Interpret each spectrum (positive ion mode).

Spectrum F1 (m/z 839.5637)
(355.263,8%)[C24H35O2+]  (356.268,5%)  (373.276,7%)  (374.278,4%)  (426.322,2%)  (427.328,3%)  (431.277,100%)  (432.282,27%)  (433.281,3%)  (449.289,3%)  (632.414,4%)  (632.914,3%)  (818.581,2%)  (839.561,24%)[C48H80NaO10+ precursor]
Assignment: Composition C48H80NaO10+; not identified further. Likely class: Steroids and steroid derivatives. RT 3.7 min.

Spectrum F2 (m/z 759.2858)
(261.113,4%)  (297.124,19%)  (298.130,3%)  (299.142,8%)  (339.135,4%)  (459.178,4%)  (473.152,3%)  (487.282,4%)  (504.275,3%)  (522.286,6%)  (583.192,3%)  (583.253,99%)[C33H35N4O6+]  (584.259,60%)  (585.266,10%)  (586.270,3%)  (631.278,3%)  (741.276,7%)[C39H41N4O11+ loss of H2O]  (759.285,100%)[C39H43N4O12+ precursor]
Assignment: Likely formula C39H42N4O12 ([M+H]+, ion C39H43N4O12+). RT 3.5 min.

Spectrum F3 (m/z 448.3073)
(147.120,8%)  (160.991,7%)  (169.102,7%)[C13H13+]  (186.113,6%)[C9H16NO3+]  (227.140,7%)[C16H19O+]  (299.139,17%)  (319.248,11%)[C17H35O5+]  (337.253,35%)[C24H33O+]  (338.257,9%)  (341.177,6%)  (365.678,7%)  (394.278,10%)  (412.286,100%)[C26H38NO3+ loss of 2 H2O]  (413.291,29%)  (414.298,18%)  (415.301,8%)  (430.302,32%)  (448.301,16%)[C26H42NO5+ precursor]
Assignment: Composition C26H42NO5+; not identified further. Likely class: Steroids and steroid derivatives. RT 3.4 min.

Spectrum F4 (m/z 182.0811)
(119.048,11%)[C8H7O+ loss of CH5NO2]  (123.043,16%)[C7H7O2+ loss of C2H5NO]  (136.074,85%)[C8H10NO+ loss of CH2O2]  (147.044,11%)[C9H7O2+ loss of H2O + NH3]  (165.054,100%)[C9H9O3+ loss of NH3]  (166.053,2%)  (182.082,50%)[C9H12NO3+ precursor]
Assignment: Level 2: Tyrosine | C9H11NO3 | [M+H]+ | NC(Cc1ccc(O)cc1)C(=O)O Regioisomers cannot be ruled out by MS2. (Organic acids and derivatives / Carboxylic acids and derivatives). RT 0.3 min.

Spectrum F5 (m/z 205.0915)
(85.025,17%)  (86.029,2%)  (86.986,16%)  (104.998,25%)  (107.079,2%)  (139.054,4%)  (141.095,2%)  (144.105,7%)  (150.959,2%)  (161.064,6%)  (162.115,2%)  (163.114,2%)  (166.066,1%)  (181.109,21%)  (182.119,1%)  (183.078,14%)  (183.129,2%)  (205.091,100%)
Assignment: No confident match or formula. RT 2.4 min.

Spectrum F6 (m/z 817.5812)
(337.254,3%)  (355.264,92%)[C24H35O2+]  (356.268,24%)  (357.271,3%)  (373.275,100%)[C24H37O3+]  (374.278,27%)  (375.280,3%)  (391.285,8%)[C24H39O4+]  (392.290,2%)  (781.560,3%)  (799.571,10%)[C48H79O9+ loss of H2O]  (800.575,6%)  (817.582,33%)[C48H81O10+ precursor]
Assignment: Composition C48H81O10+; not identified further. Likely class: Steroids and steroid derivatives. RT 3.7 min.

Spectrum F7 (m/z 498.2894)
(172.119,7%)  (279.177,8%)  (281.112,7%)  (289.143,8%)  (299.164,7%)[C16H27O3S+]  (319.249,8%)  (333.061,7%)  (333.143,13%)  (337.091,8%)  (337.252,38%)  (355.124,8%)  (426.653,9%)  (462.269,100%)[C26H40NO4S+ loss of 2 H2O]  (462.316,10%)  (463.272,28%)  (464.256,10%)  (464.288,8%)  (480.277,17%)[C26H42NO5S+ loss of H2O]
Assignment: Composition C26H44NO6S+; not identified further. RT 3.2 min.

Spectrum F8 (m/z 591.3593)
(87.043,4%)[C4H7O2+]  (89.057,53%)  (90.059,6%)  (133.084,88%)[C6H13O3+ (*CCOCCOCCO)]  (134.089,8%)  (175.094,8%)[C8H15O4+]  (177.111,47%)[C8H17O4+ (*CCOCCOCCOCCO)]  (178.113,4%)  (221.138,19%)[C10H21O5+ (*CCOCCOCCOCCOCCO)]  (222.141,4%)  (265.169,8%)  (309.188,9%)[C14H29O7+ (*CCOCCOCCOCCOCCOCCOCCO)]  (310.199,3%)  (315.159,5%)[C19H23O4+]  (353.217,7%)[C16H33O8+ (*CCOCCOCCOCCOCCOCCOCCOCCO)]  (397.244,5%)[C18H37O9+ (*CCOCCOCCOCCOCCOCCOCCOCCOCCO)]  (589.214,4%)  (591.359,100%)[C26H55O14+ precursor]
Assignment: C26H54O14, seen as [M+H]+; assigned to HO-PEG13-OH, OCCOCCOCCOCCOCCOCCOCCOCCOCCOCCOCCOCCOCCO. Likely class: Organooxygen compounds. RT 2.7 min.
Structure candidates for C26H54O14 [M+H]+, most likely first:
HO-PEG13-OH, OCCOCCOCCOCCOCCOCCOCCOCCOCCOCCOCCOCCOCCO, p=91%
none of these, p=9%

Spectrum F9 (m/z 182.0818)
(119.045,5%)  (120.052,2%)  (123.043,18%)[C7H7O2+ loss of C2H5NO]  (124.049,4%)  (136.074,100%)[C8H10NO+ loss of CH2O2]  (137.078,6%)  (141.958,2%)  (147.043,12%)[C9H7O2+ loss of H2O + NH3]  (165.054,92%)[C9H9O3+ loss of NH3]  (182.082,60%)[C9H12NO3+ precursor]
Assignment: Level 2: Tyrosine | C9H11NO3 | [M+H]+ | c1cc(O)ccc1CC(N)C(=O)O. RT 0.4 min.

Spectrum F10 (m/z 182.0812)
(101.055,2%)  (109.058,2%)  (113.962,4%)  (119.046,6%)  (120.054,3%)  (123.043,16%)[C7H7O2+ loss of C2H5NO]  (136.074,87%)[C8H10NO+ loss of CH2O2]  (137.077,10%)  (141.954,3%)  (147.043,17%)[C9H7O2+ loss of H2O + NH3]  (159.969,6%)  (165.055,100%)[C9H9O3+ loss of NH3]  (177.976,2%)  (182.082,58%)[C9H12NO3+ precursor]
Assignment: [M+H]+, C9H11NO3, NC(Cc1ccc(O)cc1)C(=O)O, Tyrosine [level 2]. RT 0.3 min.

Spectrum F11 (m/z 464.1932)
(137.060,2%)  (203.071,30%)[C12H11O3+]  (204.074,4%)  (288.161,90%)[C17H22NO3+]  (289.164,15%)  (461.271,2%)  (464.193,100%)[C23H30NO9+ precursor]
Assignment: Likely formula C23H29NO9 ([M+H]+, ion C23H30NO9+). RT 3.0 min.
Structure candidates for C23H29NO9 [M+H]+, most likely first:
COc1cc(C=CC=CC(=O)N2CCCCC2)ccc1OC1OC(C(=O)O)C(O)C(O)C1O (in silico), p=20%
none of these, p=80%

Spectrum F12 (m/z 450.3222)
(145.099,2%)  (158.080,4%)[C7H12NO3+]  (175.150,2%)  (189.168,3%)  (201.165,3%)  (215.184,2%)  (238.147,3%)  (321.257,4%)[C24H33+]  (339.266,9%)[C24H35O+]  (340.274,2%)  (399.330,3%)  (414.302,100%)[C26H40NO3+ loss of 2 H2O]  (415.304,22%)  (416.308,7%)  (417.341,5%)  (432.314,24%)  (433.317,4%)  (450.324,3%)[C26H44NO5+ precursor]
Assignment: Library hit: Glycoursodeoxycholic acid; C26H43NO5; [M+H]+; CC(CCC(=O)NCC(=O)O)C1CCC2C3C(O)CC4CC(O)CCC4(C)C3CCC12C. The spectrum does not separate it from Glycohyodeoxycholic acid (CC(CCC(=O)NCC(=O)O)C1CCC2C3CC(O)C4CC(O)CCC4(C)C3CCC12C). RT 3.7 min.

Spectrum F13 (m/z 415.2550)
(89.056,63%)  (90.057,3%)  (131.064,5%)  (133.085,100%)[C6H13O3+ (*CCOCCOCCO)]  (134.086,4%)  (175.096,3%)[C8H15O4+]  (177.112,57%)[C8H17O4+ (*CCOCCOCCOCCO)]  (178.117,5%)  (221.139,15%)[C10H21O5+ (*CCOCCOCCOCCOCCO)]  (265.172,3%)  (283.174,6%)[C12H27O7+ (*OCCOCCOCCOCCOCCOCCO)]  (327.206,5%)  (353.223,3%)  (371.228,5%)[C16H35O9+ loss of C2H4O]  (415.255,89%)[C18H39O10+ precursor]
Assignment: [M+H]+, C18H38O10, C(COCCOCCOCCOCCOCCOCCO)OCCOCCO, Nonaethylene glycol [level 2]. RT 2.5 min.

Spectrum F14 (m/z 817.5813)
(337.253,3%)  (355.264,100%)[C24H35O2+]  (356.268,24%)  (357.270,3%)  (373.275,96%)[C24H37O3+]  (374.279,28%)  (375.280,4%)  (391.286,7%)[C24H39O4+]  (799.570,7%)[C48H79O9+ loss of H2O]  (800.572,5%)  (817.582,22%)[C48H81O10+ precursor]
Assignment: Composition C48H81O10+; not identified further. Likely class: Steroids and steroid derivatives. RT 3.7 min.

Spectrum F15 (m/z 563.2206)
(85.025,34%)  (101.057,7%)  (111.041,37%)  (115.039,7%)[C5H7O3+]  (119.069,15%)[C5H11O3+]  (127.035,9%)  (131.067,8%)  (145.048,13%)[C6H9O4+]  (163.059,25%)[C6H11O5+]  (185.080,31%)[C9H13O4+]  (187.084,7%)  (203.091,100%)[C9H15O5+]  (204.095,9%)  (205.095,9%)  (221.102,95%)[C9H17O6+]  (222.099,7%)  (325.112,19%)[C12H21O10+]  (383.158,32%)
Assignment: Likely formula C21H38O17 ([M+H]+, ion C21H39O17+). RT 0.4 min.

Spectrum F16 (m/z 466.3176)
(158.080,2%)[C7H12NO3+ (*C(C)CCC(=O)NCC(=O)O)]  (209.132,2%)[C16H17+]  (227.145,4%)  (319.243,7%)[C24H31+]  (337.254,25%)  (338.257,6%)  (412.286,100%)[C26H38NO3+ loss of 3 H2O]  (413.290,26%)  (414.293,4%)  (430.297,48%)[C26H40NO4+ loss of 2 H2O]  (431.300,13%)  (432.300,2%)  (448.308,12%)[C26H42NO5+ loss of H2O]  (449.310,4%)  (466.318,8%)[C26H44NO6+ precursor]
Assignment: Putatively glycocholic acid (C26H43NO6, [M+H]+): CC(CCC(=O)NCC(=O)O)C1CCC2C3C(O)CC4CC(O)CCC4(C)C3CC(O)C12C. Compound class: Lipids and lipid-like molecules > Steroids and steroid derivatives. RT 3.4 min.

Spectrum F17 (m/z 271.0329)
(105.032,2%)  (108.041,12%)  (116.022,4%)  (125.005,2%)  (142.061,3%)  (156.010,100%)[C6H6NO2S+ (*S(=O)(=O)c1ccc(N)cc1)]  (157.015,8%)  (158.006,2%)  (249.093,2%)  (252.170,4%)  (271.034,55%)[C9H11N4O2S2+ precursor]
Assignment: Putatively sulfamethizole (C9H10N4O2S2, [M+H]+): Cc1nnc(NS(=O)(=O)c2ccc(N)cc2)s1. (Benzenoids > Benzene and substituted derivatives). RT 2.5 min.

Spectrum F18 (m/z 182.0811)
(119.047,7%)  (123.042,15%)  (136.074,100%)[C8H10NO+ loss of CH2O2]  (137.076,3%)  (147.043,15%)[C9H7O2+ loss of H2O + NH3]  (165.054,98%)[C9H9O3+ loss of NH3]  (166.058,4%)  (182.081,67%)[C9H12NO3+ precursor]
Assignment: C9H11NO3, seen as [M+H]+. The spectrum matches Tyrosine, c1cc(O)ccc1CC(N)C(=O)O (MSI level 2). Compound class: Organic acids and derivatives / Carboxylic acids and derivatives. RT 0.4 min.

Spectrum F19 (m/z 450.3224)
(158.081,2%)  (175.149,2%)  (201.164,4%)  (321.259,4%)[C24H33+]  (339.269,9%)[C24H35O+]  (340.275,3%)  (399.327,2%)  (413.304,2%)  (414.301,100%)[C26H40NO3+ loss of 2 H2O]  (415.305,26%)  (416.309,5%)  (432.312,21%)[C26H42NO4+ loss of H2O]  (433.314,4%)
Assignment: [M+H]+ of C26H43NO5: Glycoursodeoxycholic acid, CC(CCC(=O)NCC(=O)O)C1CCC2C3C(O)CC4CC(O)CCC4(C)C3CCC12C, or an isomer much like it. Likely class: Steroids and steroid derivatives. RT 3.7 min.

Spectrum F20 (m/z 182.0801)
(84.062,5%)  (106.944,6%)  (119.047,12%)  (123.041,24%)  (136.074,100%)[C8H10NO+ loss of CH2O2]  (140.973,5%)  (141.959,13%)  (147.043,12%)[C9H7O2+ loss of H2O + NH3]  (148.037,4%)  (148.950,6%)  (157.979,3%)  (159.966,7%)  (160.046,5%)  (162.015,4%)  (164.997,5%)  (165.055,89%)[C9H9O3+ loss of NH3]  (166.056,4%)  (182.081,47%)[C9H12NO3+ precursor]
Assignment: Neutral formula C9H11NO3 ([M+H]+); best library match Tyrosine, SMILES C(c1ccc(O)cc1)C(N)C(=O)O. Compound class: Organic acids and derivatives / Carboxylic acids and derivatives. RT 0.3 min.

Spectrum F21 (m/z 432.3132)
(76.034,10%)  (158.080,9%)[C7H12NO3+]  (175.151,11%)  (193.157,8%)[C13H21O+]  (201.166,26%)  (211.152,9%)  (229.164,11%)  (239.186,8%)  (241.190,7%)  (252.158,11%)[C14H22NO3+]  (321.257,16%)[C24H33+]  (339.268,40%)[C24H35O+ loss of C2H7NO3]  (340.275,11%)  (413.308,13%)  (414.244,8%)  (414.302,100%)[C26H40NO3+ loss of H2O]  (415.304,27%)  (432.309,19%)[C26H42NO4+ precursor]
Assignment: Composition C26H42NO4+; not identified further. RT 3.7 min.

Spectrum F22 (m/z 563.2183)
(85.024,22%)  (86.031,5%)  (97.023,8%)  (111.045,6%)  (119.069,8%)[C5H11O3+]  (127.038,14%)[C6H7O3+]  (131.068,8%)  (145.049,15%)[C6H9O4+]  (163.057,15%)  (167.075,5%)  (185.078,23%)[C9H13O4+]  (203.091,93%)[C9H15O5+]  (204.091,6%)  (221.102,100%)[C9H17O6+]  (222.106,5%)  (291.072,5%)[C11H15O9+]  (325.109,15%)[C12H21O10+]  (383.158,22%)
Assignment: Likely formula C21H38O17 ([M+H]+, ion C21H39O17+). RT 0.4 min.

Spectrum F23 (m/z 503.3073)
(87.042,4%)  (89.057,61%)  (131.068,3%)[C6H11O3+]  (133.084,100%)[C6H13O3+ (*CCOCCOCCO)]  (134.089,8%)  (175.096,6%)[C8H15O4+]  (177.112,49%)[C8H17O4+ (*CCOCCOCCOCCO)]  (178.115,5%)  (219.119,2%)  (221.140,13%)[C10H21O5+ (*CCOCCOCCOCCOCCO)]  (239.148,4%)[C10H23O6+ (*OCCOCCOCCOCCOCCO)]  (265.165,6%)[C12H25O6+ (*CCOCCOCCOCCOCCOCCO)]  (283.177,3%)  (309.193,5%)  (353.220,2%)  (415.254,5%)  (459.275,5%)  (503.308,73%)[C22H47O12+ precursor]
Assignment: [M+H]+ of undecaethylene glycol (C22H46O12); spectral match. OCCOCCOCCOCCOCCOCCOCCOCCOCCOCCOCCO. RT 2.6 min.

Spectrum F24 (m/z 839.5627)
(355.265,10%)[C24H35O2+]  (356.267,4%)  (373.276,7%)  (374.278,5%)  (426.322,2%)  (427.327,3%)  (431.278,100%)  (432.282,28%)  (433.284,4%)  (449.287,4%)  (632.413,5%)  (632.914,4%)  (839.562,21%)[C48H80NaO10+ precursor]
Assignment: Composition C48H80NaO10+; not identified further. Likely class: Steroids and steroid derivatives. RT 3.7 min.

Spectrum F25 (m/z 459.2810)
(89.057,66%)  (90.058,4%)  (131.069,5%)[C6H11O3+]  (133.084,100%)[C6H13O3+ (*CCOCCOCCO)]  (134.088,9%)  (177.112,45%)[C8H17O4+ (*CCOCCOCCOCCO)]  (178.116,4%)  (219.124,2%)[C10H19O5+]  (221.138,12%)[C10H21O5+ (*CCOCCOCCOCCOCCO)]  (239.153,2%)  (265.168,7%)  (283.178,3%)  (327.203,4%)[C14H31O8+ (*OCCOCCOCCOCCOCCOCCOCCO)]  (371.232,3%)  (415.257,5%)  (459.280,69%)[C20H43O11+ precursor]
Assignment: [M+H]+ of decaethylene glycol (C20H42O11); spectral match. OCCOCCOCCOCCOCCOCCOCCOCCOCCOCCO. RT 2.5 min.

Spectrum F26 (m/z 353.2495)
(145.099,9%)  (185.131,6%)[C14H17+]  (199.148,7%)[C15H19+]  (221.133,6%)[C17H17+]  (235.148,11%)[C18H19+]  (245.154,24%)[C16H21O2+]  (253.162,13%)  (271.169,24%)[C18H23O2+ loss of C6H10]  (272.172,6%)  (285.183,9%)[C19H25O2+ loss of C5H8]  (286.197,6%)  (297.185,12%)[C20H25O2+ loss of C4H8]  (298.184,5%)  (310.145,6%)  (317.229,9%)  (335.237,27%)[C24H31O+ loss of H2O]  (336.244,6%)  (353.249,100%)[C24H33O2+ precursor]
Assignment: Composition C24H33O2+; not identified further. Likely class: Steroids and steroid derivatives. Possibly formed in the source. RT 3.5 min.

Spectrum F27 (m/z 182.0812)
(119.048,7%)[C8H7O+ loss of CH5NO2]  (123.043,16%)[C7H7O2+ loss of C2H5NO]  (136.074,92%)[C8H10NO+ loss of CH2O2]  (137.077,4%)  (147.042,10%)[C9H7O2+ loss of H2O + NH3]  (165.054,100%)[C9H9O3+ loss of NH3]  (166.057,4%)  (182.081,68%)[C9H12NO3+ precursor]
Assignment: [M+H]+ of Tyrosine (C9H11NO3); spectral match. C(=O)(O)C(N)Cc1ccc(O)cc1. RT 0.4 min.

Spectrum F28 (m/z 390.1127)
(113.033,49%)[C4H5N2O2+]  (114.035,7%)  (140.071,41%)[C7H10NO2+]  (148.072,5%)  (157.011,4%)  (165.054,4%)  (166.030,24%)  (167.043,5%)  (184.042,100%)[C8H10NO2S+]  (185.050,14%)  (186.036,10%)  (186.058,15%)[C8H12NO2S+]  (205.064,4%)  (207.077,72%)  (208.078,11%)  (296.071,8%)  (356.132,18%)  (390.114,8%)[C18H20N3O5S+ precursor]
Assignment: [M+H]+ of C18H19N3O5S. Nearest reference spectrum cefprozil, CC=CC1=C(C(=O)O)N2C(=O)C(NC(=O)C(N)c3ccc(O)cc3)C2SC1; the fit is partial, so an isomer is as likely. RT 2.3 min.

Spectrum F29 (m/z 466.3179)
(158.082,4%)[C7H12NO3+ (*C(C)CCC(=O)NCC(=O)O)]  (199.148,3%)[C15H19+]  (209.132,4%)[C16H17+]  (213.164,3%)[C16H21+]  (227.144,4%)[C16H19O+]  (293.140,4%)  (319.243,10%)[C24H31+]  (337.254,26%)[C24H33O+]  (338.259,7%)  (412.286,100%)[C26H38NO3+ loss of 3 H2O]  (413.289,23%)  (414.293,5%)  (430.297,62%)[C26H40NO4+ loss of 2 H2O]  (431.299,17%)  (432.303,3%)  (448.306,15%)[C26H42NO5+ loss of H2O]  (449.310,5%)  (466.318,7%)[C26H44NO6+ precursor]
Assignment: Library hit: glycocholic acid; C26H43NO6; [M+H]+; C12(C)CCC(O)CC1CC(O)C1C2CC(O)C2(C)C(C(C)CCC(=O)NCC(=O)O)CCC12. RT 3.4 min.

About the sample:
Organism: Homo sapiens
Mass spectrometer: maXis
Clinical group: healthy
Material: feces
Title: DrugMetabolism
